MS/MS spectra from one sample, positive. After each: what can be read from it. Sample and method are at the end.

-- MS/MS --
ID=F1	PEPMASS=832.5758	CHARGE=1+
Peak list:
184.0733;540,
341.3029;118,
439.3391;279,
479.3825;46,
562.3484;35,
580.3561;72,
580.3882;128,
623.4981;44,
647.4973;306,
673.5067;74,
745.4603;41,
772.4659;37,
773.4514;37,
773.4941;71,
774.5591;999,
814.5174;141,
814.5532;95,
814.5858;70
Fragments are those of a phosphatidylcholine. Mass fits PC 40:7, C48H82NO8P, as [M+H]+. Elutes at 301 s.
Fragment ions: 774.5591 C46H79O7P+•; 647.4973 C36H72O7P+; 341.3029 C21H41O3+

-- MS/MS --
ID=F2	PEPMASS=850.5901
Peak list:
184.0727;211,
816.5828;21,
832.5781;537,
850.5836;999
No confident match or formula. Elutes at 311 s.

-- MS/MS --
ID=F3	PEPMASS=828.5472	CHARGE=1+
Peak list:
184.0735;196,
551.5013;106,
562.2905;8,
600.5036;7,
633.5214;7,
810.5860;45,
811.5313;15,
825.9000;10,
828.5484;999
Level 3: PC 40:9 | C48H78NO8P | [M+H]+. Elutes at 327 s.
Fragment ions: 828.5484 precursor; 811.5313 C48H76O8P+ loss of NH3; 551.5013 C35H67O4+

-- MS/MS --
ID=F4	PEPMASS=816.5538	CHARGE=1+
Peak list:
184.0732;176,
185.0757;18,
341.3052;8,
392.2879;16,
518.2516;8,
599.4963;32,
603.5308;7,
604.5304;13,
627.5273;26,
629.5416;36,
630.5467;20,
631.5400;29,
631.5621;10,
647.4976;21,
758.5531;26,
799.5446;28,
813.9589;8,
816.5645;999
Formula only (level 4): ion C47H79NO8P+; adduct uncertain. Elutes at 344 s.
Fragment ions: 630.5467 C40H72NO4+; 604.5304 C38H70NO4+; 341.3052 C21H41O3+

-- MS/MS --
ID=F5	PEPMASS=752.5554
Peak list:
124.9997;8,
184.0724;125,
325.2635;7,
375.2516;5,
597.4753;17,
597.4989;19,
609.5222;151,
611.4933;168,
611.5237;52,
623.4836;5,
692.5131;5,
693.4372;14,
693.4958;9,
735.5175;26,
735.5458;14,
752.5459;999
Unassigned. Elutes at 361 s.

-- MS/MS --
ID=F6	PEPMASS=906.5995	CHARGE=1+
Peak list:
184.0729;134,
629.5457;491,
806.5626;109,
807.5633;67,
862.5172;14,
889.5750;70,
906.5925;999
Formula only (level 4): ion C47H89NO13P+; adduct uncertain. Elutes at 363 s.
Fragment ions: 889.5750 C47H86O13P+ loss of NH3

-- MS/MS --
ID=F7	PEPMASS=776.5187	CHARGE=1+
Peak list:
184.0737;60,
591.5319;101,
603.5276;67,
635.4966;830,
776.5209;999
Composition C44H75NO8P+; not identified further. Class: Glycerophospholipids. Estimated probability 0.97. Elutes at 364 s.
Fragment ions: 776.5209 precursor; 591.5319 C38H71O4+

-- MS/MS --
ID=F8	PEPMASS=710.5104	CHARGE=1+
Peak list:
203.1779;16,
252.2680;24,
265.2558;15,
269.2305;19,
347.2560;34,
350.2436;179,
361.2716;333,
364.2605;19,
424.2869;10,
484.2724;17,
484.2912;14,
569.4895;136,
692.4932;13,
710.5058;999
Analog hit: PE O-36:5 | [M+H]+ | delta -14.0157 | -CH2. Formula C40H72NO7P, [M+H]+. Likely change: one CH2 fewer (demethylated form or lower homolog). The scaffold is a hypothesis. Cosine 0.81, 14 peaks. Elutes at 384 s.
Fragment ions: 710.5058 precursor; 569.4895 C38H65O3+; 364.2605 C18H39NO4P+; 361.2716 C23H37O3+; 350.2436 C17H37NO4P+; 347.2560 C22H35O3+; 252.2680 C17H34N+

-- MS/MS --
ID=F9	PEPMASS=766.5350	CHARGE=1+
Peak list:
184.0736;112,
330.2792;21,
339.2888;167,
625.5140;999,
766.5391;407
Composition C43H77NO8P+; not identified further. Class: Glycerophospholipids. Estimated probability 1.00. Elutes at 390 s.
Fragment ions: 766.5391 precursor; 339.2888 C21H39O3+

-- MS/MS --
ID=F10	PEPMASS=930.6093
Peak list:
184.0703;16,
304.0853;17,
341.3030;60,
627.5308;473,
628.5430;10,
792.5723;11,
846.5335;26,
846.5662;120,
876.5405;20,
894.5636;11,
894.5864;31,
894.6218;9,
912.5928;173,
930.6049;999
No annotation. Elutes at 393 s.

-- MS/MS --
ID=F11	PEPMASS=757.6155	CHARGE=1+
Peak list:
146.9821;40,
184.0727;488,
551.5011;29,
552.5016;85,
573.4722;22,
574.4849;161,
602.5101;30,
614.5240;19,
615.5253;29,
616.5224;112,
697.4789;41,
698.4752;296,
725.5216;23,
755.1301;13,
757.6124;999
[M+H]+ of SM 38:2;O2, C43H85N2O6P. Estimated probability 0.95. Elutes at 394 s.
Fragment ions: 573.4722 C32H66N2O4P+

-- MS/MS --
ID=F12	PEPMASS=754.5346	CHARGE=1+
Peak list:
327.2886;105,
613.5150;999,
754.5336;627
Composition C42H77NO8P+; not identified further. Estimated probability 1.00. Elutes at 403 s.
Fragment ions: 754.5336 precursor; 327.2886 C20H39O3+

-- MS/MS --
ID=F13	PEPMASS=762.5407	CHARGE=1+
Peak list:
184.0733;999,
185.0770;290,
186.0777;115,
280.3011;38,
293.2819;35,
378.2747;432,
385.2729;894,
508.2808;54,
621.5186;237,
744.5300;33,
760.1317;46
Composition C44H77NO7P+; not identified further. Class: Glycerophospholipids. Estimated probability 1.00. Elutes at 414 s.
Fragment ions: 508.2808 C27H43NO6P+; 378.2747 C19H41NO4P+

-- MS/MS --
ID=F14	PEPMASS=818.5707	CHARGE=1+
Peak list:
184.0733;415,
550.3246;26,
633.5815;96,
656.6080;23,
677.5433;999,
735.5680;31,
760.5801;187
Composition C47H81NO8P+; not identified further. Estimated probability 0.96. Elutes at 418 s.
Fragment ions: 633.5815 C41H77O4+

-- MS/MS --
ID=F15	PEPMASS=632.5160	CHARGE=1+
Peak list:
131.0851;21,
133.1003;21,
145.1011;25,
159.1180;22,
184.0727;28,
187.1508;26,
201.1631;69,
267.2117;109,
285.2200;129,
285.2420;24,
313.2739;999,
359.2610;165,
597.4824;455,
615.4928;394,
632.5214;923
Best ion formula, uncertain: C39H70NO5+. Elutes at 433 s.
Fragment ions: 632.5214 precursor; 313.2739 C19H37O3+; 285.2200 C20H29O+; 267.2117 C20H27+; 201.1631 C15H21+

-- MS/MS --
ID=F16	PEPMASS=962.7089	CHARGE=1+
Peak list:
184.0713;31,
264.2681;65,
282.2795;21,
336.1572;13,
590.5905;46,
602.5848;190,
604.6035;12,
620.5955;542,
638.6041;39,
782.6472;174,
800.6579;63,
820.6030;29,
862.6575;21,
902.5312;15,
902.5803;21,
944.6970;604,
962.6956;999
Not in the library, but it fragments like Hex2Cer 38:1;O2 offset by +44.0262 = +C2H4O. So [M+H]+ of C52H99NO14. Treat the relationship as a lead only. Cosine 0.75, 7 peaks. Elutes at 447 s.
Fragment ions: 264.2681 C18H34N+

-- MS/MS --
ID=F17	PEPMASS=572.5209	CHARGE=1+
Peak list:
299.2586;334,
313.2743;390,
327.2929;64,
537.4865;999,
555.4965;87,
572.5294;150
[M+NH4]+ of DG 15:0_16:0, C34H66O5 (rule-based lipid annotation). Elutes at 458 s.
Fragment ions: 572.5294 precursor; 555.4965 C34H67O5+ loss of NH3; 537.4865 C34H65O4+ loss of H2O + NH3; 313.2743 C19H37O3+; 299.2586 C18H35O3+

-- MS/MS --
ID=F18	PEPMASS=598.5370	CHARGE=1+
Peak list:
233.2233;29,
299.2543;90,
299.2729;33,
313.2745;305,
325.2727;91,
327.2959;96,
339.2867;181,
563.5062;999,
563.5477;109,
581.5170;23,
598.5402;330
[M+NH4]+ of DG 33:1, C36H68O5 (rule-based lipid annotation). Elutes at 464 s.
Fragment ions: 598.5402 precursor; 563.5062 C36H67O4+ loss of H2O + NH3; 325.2727 C20H37O3+; 313.2745 C19H37O3+

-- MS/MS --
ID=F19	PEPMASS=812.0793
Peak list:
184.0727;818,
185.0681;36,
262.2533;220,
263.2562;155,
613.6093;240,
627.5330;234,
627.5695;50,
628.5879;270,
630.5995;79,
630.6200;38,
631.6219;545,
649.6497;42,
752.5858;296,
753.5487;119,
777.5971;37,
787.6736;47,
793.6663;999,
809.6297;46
Unknown. Elutes at 479 s.

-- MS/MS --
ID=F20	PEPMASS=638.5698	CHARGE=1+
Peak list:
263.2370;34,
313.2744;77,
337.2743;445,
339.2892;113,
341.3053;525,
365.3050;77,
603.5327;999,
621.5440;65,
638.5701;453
DG 18:0_18:2, C39H72O5, [M+NH4]+; diacylglycerol by its class-specific fragments. Elutes at 484 s.
Fragment ions: 638.5701 precursor; 621.5440 C39H73O5+ loss of NH3; 603.5327 C39H71O4+ loss of H2O + NH3; 365.3050 C23H41O3+; 341.3053 C21H41O3+; 339.2892 C21H39O3+; 337.2743 C21H37O3+; 313.2744 C19H37O3+

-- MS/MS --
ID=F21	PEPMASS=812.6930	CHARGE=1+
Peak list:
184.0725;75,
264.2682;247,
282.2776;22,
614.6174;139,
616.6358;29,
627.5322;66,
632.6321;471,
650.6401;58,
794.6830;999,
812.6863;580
Level 3: C48H93NO8 | [M+H]+ | HexCer 18:1;O2/24:0 or isomer. Double-bond positions are not determined. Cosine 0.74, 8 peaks. Elutes at 502 s.
Fragment ions: 794.6830 C48H92NO7+ loss of H2O; 632.6321 C42H82NO2+; 616.6358 C42H82NO+; 282.2776 C18H36NO+; 264.2682 C18H34N+

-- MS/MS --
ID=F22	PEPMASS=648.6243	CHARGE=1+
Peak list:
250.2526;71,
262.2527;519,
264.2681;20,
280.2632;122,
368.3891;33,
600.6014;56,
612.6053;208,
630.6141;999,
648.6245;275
Composition C42H82NO3+; not identified further. Estimated probability 1.00. Elutes at 516 s.
Fragment ions: 648.6245 precursor; 630.6141 C42H80NO2+ loss of H2O; 612.6053 C42H78NO+ loss of 2 H2O; 280.2632 C18H34NO+; 262.2527 C18H32N+; 250.2526 C17H32N+

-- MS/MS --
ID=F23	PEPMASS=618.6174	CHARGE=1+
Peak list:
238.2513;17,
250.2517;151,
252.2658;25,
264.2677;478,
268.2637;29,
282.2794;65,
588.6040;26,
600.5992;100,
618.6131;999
ceramide; Cer 41:1;O2; C41H81NO3; [M+H-H2O]+. Elutes at 522 s.
Fragment ions: 618.6131 precursor; 588.6040 C40H78NO+ loss of CH2O; 282.2794 C18H36NO+; 268.2637 C17H34NO+; 264.2677 C18H34N+; 250.2517 C17H32N+

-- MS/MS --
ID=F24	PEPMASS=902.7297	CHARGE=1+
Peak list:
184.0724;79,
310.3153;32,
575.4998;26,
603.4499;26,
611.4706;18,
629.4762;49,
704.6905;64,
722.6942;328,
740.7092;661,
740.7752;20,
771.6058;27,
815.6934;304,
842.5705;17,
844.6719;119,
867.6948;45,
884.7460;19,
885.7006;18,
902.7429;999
Formula only (level 4): C51H99NO11, [M+H]+. Elutes at 528 s.
Fragment ions: 867.6948 C51H95O10+ loss of H2O + NH3; 815.6934 C48H95O9+ loss of C3H5NO2; 740.7092 C46H94NO5+; 722.6942 C50H90O2+•; 704.6905 C46H90NO3+; 603.4499 C33H63O9+

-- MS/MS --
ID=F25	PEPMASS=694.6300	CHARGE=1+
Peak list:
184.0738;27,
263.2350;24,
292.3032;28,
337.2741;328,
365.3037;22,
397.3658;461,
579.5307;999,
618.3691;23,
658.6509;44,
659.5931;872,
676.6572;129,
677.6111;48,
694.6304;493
Fragments are those of a diacylglycerol. Mass fits DG 18:2_22:0, C43H80O5, as [M+NH4]+. Double-bond positions are not determined. Elutes at 540 s.
Fragment ions: 694.6304 precursor; 677.6111 C43H81O5+ loss of NH3; 659.5931 C43H79O4+ loss of H2O + NH3; 579.5307 C37H71O4+; 397.3658 C25H49O3+; 337.2741 C21H37O3+

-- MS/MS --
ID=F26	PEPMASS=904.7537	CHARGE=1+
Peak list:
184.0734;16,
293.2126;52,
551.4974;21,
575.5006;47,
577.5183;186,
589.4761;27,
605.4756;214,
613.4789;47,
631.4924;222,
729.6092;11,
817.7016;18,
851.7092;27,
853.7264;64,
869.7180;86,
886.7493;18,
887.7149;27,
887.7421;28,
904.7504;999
C55H98O8, [M+NH4]+: TG 52:4;O2 or an isomer (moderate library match). Only the total of carbons and double bonds is known. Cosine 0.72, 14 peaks. Elutes at 540 s.
Fragment ions: 904.7504 precursor; 631.4924 C39H67O6+; 605.4756 C37H65O6+; 577.5183 C37H69O4+; 293.2126 C18H29O3+

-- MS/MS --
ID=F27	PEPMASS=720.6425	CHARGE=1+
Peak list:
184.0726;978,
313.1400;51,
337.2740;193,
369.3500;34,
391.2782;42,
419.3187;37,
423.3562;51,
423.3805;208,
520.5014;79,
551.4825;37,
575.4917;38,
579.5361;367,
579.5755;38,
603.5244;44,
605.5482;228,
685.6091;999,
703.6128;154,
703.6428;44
Head-group and chain ions give diacylglycerol: DG 18:2_24:1, C45H82O5, [M+NH4]+. Chain lengths come from the fragments; sn-positions and double-bond positions are open. Elutes at 542 s.
Fragment ions: 685.6091 C45H81O4+ loss of H2O + NH3; 605.5482 C39H73O4+; 579.5361 C37H71O4+; 423.3805 C27H51O3+; 337.2740 C21H37O3+

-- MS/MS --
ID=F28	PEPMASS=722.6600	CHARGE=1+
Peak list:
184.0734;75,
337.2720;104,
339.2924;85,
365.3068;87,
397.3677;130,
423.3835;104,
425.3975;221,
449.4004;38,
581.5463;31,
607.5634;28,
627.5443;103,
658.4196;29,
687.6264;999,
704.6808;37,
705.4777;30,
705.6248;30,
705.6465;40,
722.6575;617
[M+NH4]+ of DG 42:2, C45H84O5 (rule-based lipid annotation). Elutes at 558 s.
Fragment ions: 722.6575 precursor; 687.6264 C45H83O4+ loss of H2O + NH3; 425.3975 C27H53O3+; 423.3835 C27H51O3+; 397.3677 C25H49O3+; 365.3068 C23H41O3+; 337.2720 C21H37O3+

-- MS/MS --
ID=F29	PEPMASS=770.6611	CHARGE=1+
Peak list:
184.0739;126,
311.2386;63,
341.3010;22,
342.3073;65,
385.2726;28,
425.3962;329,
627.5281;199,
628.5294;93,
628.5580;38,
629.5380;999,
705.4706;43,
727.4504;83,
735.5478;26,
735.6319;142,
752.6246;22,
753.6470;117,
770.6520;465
Composition C49H88NO5+; not identified further. Estimated probability 0.98. Elutes at 558 s.
Fragment ions: 735.6319 C49H83O4+ loss of H2O + NH3; 629.5380 C40H71NO4+•; 425.3962 C27H53O3+; 311.2386 C22H31O+

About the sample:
Source: Mus musculus
Sample: material: kidney; genotype: db/db; health: diabetic; enos background: +/+
Data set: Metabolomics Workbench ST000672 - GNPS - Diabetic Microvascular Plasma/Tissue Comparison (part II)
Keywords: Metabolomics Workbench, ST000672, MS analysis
